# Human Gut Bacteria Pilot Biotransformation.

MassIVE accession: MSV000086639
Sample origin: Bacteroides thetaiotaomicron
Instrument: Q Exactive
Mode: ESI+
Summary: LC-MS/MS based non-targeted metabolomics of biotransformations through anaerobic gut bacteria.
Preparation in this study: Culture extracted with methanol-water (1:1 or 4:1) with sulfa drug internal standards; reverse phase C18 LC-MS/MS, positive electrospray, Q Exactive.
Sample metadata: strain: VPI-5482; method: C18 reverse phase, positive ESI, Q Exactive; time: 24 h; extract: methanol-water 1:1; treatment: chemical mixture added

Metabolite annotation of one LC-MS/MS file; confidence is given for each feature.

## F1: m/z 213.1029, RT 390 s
(213.103,726) precursor / (196.076,776) C13H10NO+ / (195.092,1000) C13H11N2+ / (185.108,231) C12H13N2+ / (172.076,36) / (171.092,22) / (170.097,58) C12H12N+ / (170.061,31) / (168.081,453) C12H10N+ / (167.073,22) / (154.066,30) / (144.081,48) C10H10N+ / (140.144,24) / (86.097,33) / (72.082,50) / (70.030,55) C3H4NO+ / (68.051,23)
Annotation: Ion C13H13N2O+, likely [M+H]+ of C13H12N2O; structure open.
Structure candidates for C13H12N2O [M+H]+, most likely first: 2-(1H-indol-3-yl)-2,3-dihydro-1H-pyridin-4-one, O=C1C=CNC(c2c[nH]c3ccccc23)C1, p=0.06; 1-(4,9-dihydro-3H-pyrido[3,4-b]indol-1-yl)ethanone, CC(=O)C1=NCCc2c1[nH]c1ccccc21, p=0.04; none of these, p=0.90

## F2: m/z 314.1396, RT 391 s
(314.139,1000) precursor / (268.134,368) C17H18NO2+ / (268.104,19) / (251.107,38) / (251.083,9) / (227.107,31) / (223.085,10) / (178.086,11) C10H12NO2+ / (177.079,35) / (176.071,11) C10H10NO2+ / (167.071,13) / (166.087,55) / (160.108,8) / (149.060,266) C9H9O2+ / (144.081,31) / (131.050,47) C9H7O+ / (121.065,56) / (120.081,48) C8H10N+ / (107.049,15) / (106.066,20) / (103.055,40) C8H7+ / (91.055,10) / (86.097,10) / (79.055,8) C6H7+ / (72.020,8) / (70.066,14) / (56.905,9)
Annotation: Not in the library, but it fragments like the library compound (O=C(O)C(Cc1ccccc1)NCCc1ccccc1) offset by +43.9898 = +CO2. So [M+H]+ of C18H19NO4. The formula is firmer than the structure.

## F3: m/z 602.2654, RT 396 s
(360.192,70) / (340.133,105) C15H22N3O4S+ / (263.139,29) / (257.096,33) / (245.129,181) C14H17N2O2+ / (217.134,601) C13H17N2O+ / (167.082,81) C8H11N2O2+ / (120.081,39) / (116.071,258) C5H10NO2+ / (70.066,1000) C4H8N+
Annotation: Ion C29H40N5O7S+, likely [M+H]+ of C29H39N5O7S; structure open.
Structure candidates for C29H39N5O7S [M+H]+, most likely first: CSCCC(NC(=O)C1CCC(=O)N1)C(=O)N1CCCC1C(=O)NC(Cc1ccccc1)C(=O)N1CCCC1C(=O)O (in silico), p=0.21; none of these, p=0.79
